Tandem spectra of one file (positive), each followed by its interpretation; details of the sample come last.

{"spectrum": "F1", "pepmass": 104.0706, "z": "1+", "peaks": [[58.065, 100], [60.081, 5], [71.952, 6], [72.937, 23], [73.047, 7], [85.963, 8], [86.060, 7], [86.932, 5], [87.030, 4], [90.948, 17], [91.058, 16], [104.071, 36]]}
C4H10NO2+; most likely C4H9NO2 as [M+H]+. No structure assigned. It comes off at 312 s.
Peaks:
m/z 58.065 C3H8N+ (CH2O2 lost)
m/z 60.081 C3H10N+ (CO2 lost)
m/z 86.060 C4H8NO+ (H2O lost)
m/z 104.071 precursor
Chance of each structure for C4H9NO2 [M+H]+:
2-aminobutyric acid, CCC(N)C(=O)O: 34%
Dimethylglycine, CN(C)CC(=O)O: 6%
2-hydroxy-N,N-dimethylacetamide, CN(C)C(=O)CO: 4%
none of these: 56%

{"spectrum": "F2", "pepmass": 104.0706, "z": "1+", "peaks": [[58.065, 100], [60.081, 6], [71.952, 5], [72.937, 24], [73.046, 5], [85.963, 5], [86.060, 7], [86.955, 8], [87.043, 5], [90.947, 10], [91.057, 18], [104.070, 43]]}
C4H10NO2+; most likely C4H9NO2 as [M+H]+. No structure assigned. It comes off at 303 s.
Peaks:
m/z 58.065 C3H8N+ (CH2O2 lost)
m/z 60.081 C3H10N+ (CO2 lost)
m/z 86.060 C4H8NO+ (H2O lost)
m/z 87.043 C4H7O2+ (NH3 lost)
m/z 104.070 precursor
Chance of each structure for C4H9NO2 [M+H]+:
2-aminobutyric acid, CCC(N)C(=O)O: 34%
Dimethylglycine, CN(C)CC(=O)O: 6%
2-hydroxy-N,N-dimethylacetamide, CN(C)C(=O)CO: 4%
none of these: 56%

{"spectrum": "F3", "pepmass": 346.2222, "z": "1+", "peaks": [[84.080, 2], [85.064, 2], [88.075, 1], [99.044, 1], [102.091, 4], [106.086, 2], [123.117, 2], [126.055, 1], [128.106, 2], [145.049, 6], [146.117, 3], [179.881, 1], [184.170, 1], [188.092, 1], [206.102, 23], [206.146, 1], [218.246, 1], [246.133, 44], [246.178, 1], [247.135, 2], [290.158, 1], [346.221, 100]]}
C17H32NO6+; most likely C17H31NO6 as [M+H]+. No structure assigned. It comes off at 286 s.
Peaks:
m/z 85.064 C5H9O+
m/z 102.091 C5H12NO+
m/z 123.117 C9H15+
m/z 145.049 C6H9O4+
m/z 146.117 C7H16NO2+
m/z 206.102 C8H16NO5+
m/z 246.133 C11H20NO5+
m/z 346.221 precursor
Chance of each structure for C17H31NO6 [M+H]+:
CC1(C)CC(O)CC(C)(C)N1CCOC(=O)CCC(=O)OCCO (in silico): 16%
COC(=O)CC(OCCN1C(C)(C)CC(O)CC1(C)C)C(=O)OC: 5%
none of these: 79%

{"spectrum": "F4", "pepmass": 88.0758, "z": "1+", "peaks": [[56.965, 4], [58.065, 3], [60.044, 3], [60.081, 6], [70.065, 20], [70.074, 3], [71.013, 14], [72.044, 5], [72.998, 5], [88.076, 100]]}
C4H10NO+; most likely C4H9NO as [M+H]+. No structure assigned. It comes off at 319 s.
Peaks:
m/z 58.065 C3H8N+ (CH2O lost)
m/z 60.044 C2H6NO+ (C2H4 lost)
m/z 60.081 C3H10N+ (CO lost)
m/z 70.065 C4H8N+ (H2O lost)
m/z 72.044 C3H6NO+ (CH4 lost)
m/z 88.076 precursor
Chance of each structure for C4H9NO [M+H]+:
Dimethylacetamide, CC(=O)N(C)C: 31%
Isobutyramide, CC(C)C(N)=O: 6%
none of these: 63%

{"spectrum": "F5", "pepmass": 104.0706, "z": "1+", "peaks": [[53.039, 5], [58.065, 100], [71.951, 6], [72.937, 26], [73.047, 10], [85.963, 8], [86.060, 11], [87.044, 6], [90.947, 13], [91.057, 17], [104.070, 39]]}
C4H10NO2+; most likely C4H9NO2 as [M+H]+. No structure assigned. It comes off at 308 s.
Peaks:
m/z 58.065 C3H8N+ (CH2O2 lost)
m/z 86.060 C4H8NO+ (H2O lost)
m/z 87.044 C4H7O2+ (NH3 lost)
m/z 104.070 precursor
Chance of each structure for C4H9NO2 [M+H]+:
2-aminobutyric acid, CCC(N)C(=O)O: 34%
Dimethylglycine, CN(C)CC(=O)O: 6%
2-hydroxy-N,N-dimethylacetamide, CN(C)C(=O)CO: 4%
none of these: 56%

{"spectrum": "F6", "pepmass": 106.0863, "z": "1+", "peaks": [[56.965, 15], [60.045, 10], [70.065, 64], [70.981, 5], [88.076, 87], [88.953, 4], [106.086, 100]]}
C4H11NO2, seen as [M+H]+; assigned to Diethanolamine, OCCNCCO. Class: Organonitrogen compounds. It comes off at 310 s.
Peaks:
m/z 60.045 C2H6NO+ (C2H6O lost)
m/z 70.065 C4H8N+ (2 H2O lost)
m/z 88.076 C4H10NO+ (H2O lost)
m/z 106.086 precursor
Chance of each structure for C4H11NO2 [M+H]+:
Diethanolamine, OCCNCCO: 91%
none of these: 9%

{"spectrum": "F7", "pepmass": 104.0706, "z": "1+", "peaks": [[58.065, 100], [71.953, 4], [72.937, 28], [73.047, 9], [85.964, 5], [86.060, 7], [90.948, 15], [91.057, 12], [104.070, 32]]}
C4H10NO2+; most likely C4H9NO2 as [M+H]+. No structure assigned. It comes off at 290 s.
Peaks:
m/z 58.065 C3H8N+ (CH2O2 lost)
m/z 86.060 C4H8NO+ (H2O lost)
m/z 104.070 precursor
Chance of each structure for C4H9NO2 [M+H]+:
2-aminobutyric acid, CCC(N)C(=O)O: 34%
Dimethylglycine, CN(C)CC(=O)O: 6%
2-hydroxy-N,N-dimethylacetamide, CN(C)C(=O)CO: 4%
none of these: 56%

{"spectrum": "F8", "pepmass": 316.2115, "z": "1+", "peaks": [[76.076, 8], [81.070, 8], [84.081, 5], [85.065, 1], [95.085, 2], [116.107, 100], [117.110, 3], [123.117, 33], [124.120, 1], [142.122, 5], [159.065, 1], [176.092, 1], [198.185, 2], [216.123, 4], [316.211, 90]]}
C16H30NO5+; most likely C16H29NO5 as [M+H]+. No structure assigned. It comes off at 300 s.
Peaks:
m/z 76.076 C3H10NO+
m/z 81.070 C6H9+
m/z 84.081 C5H10N+
m/z 116.107 C6H14NO+
m/z 123.117 C9H15+
m/z 142.122 C8H16NO+
m/z 316.211 precursor
Chance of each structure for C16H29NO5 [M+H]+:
CCCON1C(C)(C)CC(OC(=O)CCC(=O)O)CC1(C)C: 7%
COCCN1C(C)(C)CC(OC(=O)CCC(=O)O)CC1(C)C (in silico): 6%
none of these: 87%

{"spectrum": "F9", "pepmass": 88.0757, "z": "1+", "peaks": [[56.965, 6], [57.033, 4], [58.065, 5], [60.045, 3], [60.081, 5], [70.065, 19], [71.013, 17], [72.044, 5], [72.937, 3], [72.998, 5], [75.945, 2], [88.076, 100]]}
C4H10NO+; most likely C4H9NO as [M+H]+. No structure assigned. It comes off at 287 s.
Peaks:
m/z 57.033 C3H5O+ (CH5N lost)
m/z 58.065 C3H8N+ (CH2O lost)
m/z 60.045 C2H6NO+ (C2H4 lost)
m/z 60.081 C3H10N+ (CO lost)
m/z 70.065 C4H8N+ (H2O lost)
m/z 72.044 C3H6NO+ (CH4 lost)
m/z 88.076 precursor
Chance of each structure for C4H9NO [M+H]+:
Dimethylacetamide, CC(=O)N(C)C: 31%
Isobutyramide, CC(C)C(N)=O: 6%
none of these: 63%

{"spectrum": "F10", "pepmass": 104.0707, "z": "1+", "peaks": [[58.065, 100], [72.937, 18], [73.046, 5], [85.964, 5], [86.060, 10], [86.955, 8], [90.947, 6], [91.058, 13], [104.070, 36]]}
C4H10NO2+; most likely C4H9NO2 as [M+H]+. No structure assigned. It comes off at 317 s.
Peaks:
m/z 58.065 C3H8N+ (CH2O2 lost)
m/z 86.060 C4H8NO+ (H2O lost)
m/z 104.070 precursor
Chance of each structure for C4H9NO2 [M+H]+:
2-aminobutyric acid, CCC(N)C(=O)O: 34%
Dimethylglycine, CN(C)CC(=O)O: 6%
2-hydroxy-N,N-dimethylacetamide, CN(C)C(=O)CO: 4%
none of these: 56%

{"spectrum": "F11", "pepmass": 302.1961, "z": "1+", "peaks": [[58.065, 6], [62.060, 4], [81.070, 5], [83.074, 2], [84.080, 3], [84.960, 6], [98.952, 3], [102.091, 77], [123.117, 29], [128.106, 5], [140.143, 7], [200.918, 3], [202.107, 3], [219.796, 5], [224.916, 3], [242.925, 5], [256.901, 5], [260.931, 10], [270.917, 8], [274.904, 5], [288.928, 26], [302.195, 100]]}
C15H28NO5+; most likely C15H27NO5 as [M+H]+. No structure assigned. It comes off at 316 s.
Peaks:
m/z 58.065 C3H8N+
m/z 62.060 C2H8NO+
m/z 81.070 C6H9+
m/z 102.091 C5H12NO+
m/z 123.117 C9H15+
m/z 128.106 C7H14NO+
m/z 140.143 C9H18N+
m/z 202.107 C9H16NO4+
m/z 302.195 precursor
Chance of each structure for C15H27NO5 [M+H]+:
CC1(C)CC(OC(=O)CCC(=O)O)CC(C)(C)N1CCO: 35%
CCON1C(C)(C)CC(OC(=O)CCC(=O)O)CC1(C)C: 6%
none of these: 59%

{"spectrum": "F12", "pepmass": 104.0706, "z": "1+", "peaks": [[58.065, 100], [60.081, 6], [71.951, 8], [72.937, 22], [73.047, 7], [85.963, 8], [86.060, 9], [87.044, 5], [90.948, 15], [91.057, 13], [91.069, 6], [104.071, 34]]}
C4H10NO2+; most likely C4H9NO2 as [M+H]+. No structure assigned. It comes off at 299 s.
Peaks:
m/z 58.065 C3H8N+ (CH2O2 lost)
m/z 60.081 C3H10N+ (CO2 lost)
m/z 86.060 C4H8NO+ (H2O lost)
m/z 87.044 C4H7O2+ (NH3 lost)
m/z 104.071 precursor
Chance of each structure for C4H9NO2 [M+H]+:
2-aminobutyric acid, CCC(N)C(=O)O: 34%
Dimethylglycine, CN(C)CC(=O)O: 6%
2-hydroxy-N,N-dimethylacetamide, CN(C)C(=O)CO: 4%
none of these: 56%

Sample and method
Organism listed for the study: Mus musculus
MS platform: Q Exactive HF
Title: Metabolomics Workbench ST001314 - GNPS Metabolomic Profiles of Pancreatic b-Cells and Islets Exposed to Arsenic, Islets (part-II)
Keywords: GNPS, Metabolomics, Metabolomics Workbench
